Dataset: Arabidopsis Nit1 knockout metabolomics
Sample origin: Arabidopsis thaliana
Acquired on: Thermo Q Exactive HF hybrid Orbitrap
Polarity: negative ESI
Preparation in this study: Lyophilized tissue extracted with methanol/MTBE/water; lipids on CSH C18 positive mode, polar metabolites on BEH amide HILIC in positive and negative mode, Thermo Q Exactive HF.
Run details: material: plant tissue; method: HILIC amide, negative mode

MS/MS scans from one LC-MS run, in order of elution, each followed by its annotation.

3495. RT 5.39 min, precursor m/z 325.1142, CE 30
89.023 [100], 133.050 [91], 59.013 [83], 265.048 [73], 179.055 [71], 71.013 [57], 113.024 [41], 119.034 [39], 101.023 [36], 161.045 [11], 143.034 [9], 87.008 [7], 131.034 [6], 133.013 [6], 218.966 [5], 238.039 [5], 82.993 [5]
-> The ion is C12H21O10-.
Annotated peaks: 179.055: C6H11O6- (loss of C6H10O4) | 161.045: C6H9O5- (loss of C6H12O5) | 143.034: C6H7O4- (loss of C6H14O6) | 133.050: C5H9O4- (loss of C7H12O6) | 133.013: C4H5O5- (loss of C8H16O5) | 131.034: C5H7O4- (loss of C7H14O6) | 119.034: C4H7O4- | 113.024: C5H5O3- | 101.023: C4H5O3- | 89.023: C3H5O3- | 87.008: C3H3O3- | 71.013: C3H3O2- | 59.013: C2H3O2-

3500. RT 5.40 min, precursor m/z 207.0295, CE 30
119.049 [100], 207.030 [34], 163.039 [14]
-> Ion C10H7O5-, likely [M-H]- of C10H8O5; structure open.
Annotated peaks: 207.030: C10H7O5- precursor | 163.039: C9H7O3- (loss of CO2) | 119.049: C8H7O- (loss of C2O4)
Structure candidates for C10H8O5 [M-H]-, most likely first: 4-(2-carboxyethenyl)-2-hydroxybenzoic acid, O=C(O)C=Cc1ccc(C(=O)O)c(O)c1 (0.08) | 5-[(E)-2-carboxyethenyl]-2-hydroxybenzoic acid, O=C(O)C=Cc1ccc(O)c(C(=O)O)c1 (0.04) | 2-(4-hydroxy-3-oxo-1H-2-benzofuran-1-yl)acetic acid, O=C(O)CC1OC(=O)c2c(O)cccc21 (0.04) | none of these (0.84)

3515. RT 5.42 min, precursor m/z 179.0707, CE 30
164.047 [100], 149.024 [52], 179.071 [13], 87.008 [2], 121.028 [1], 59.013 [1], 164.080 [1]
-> Ion C10H11O3-, likely [M-H]- of C10H12O3; structure open.
Annotated peaks: 179.071: C10H11O3- precursor | 149.024: C8H5O3- (loss of C2H6)
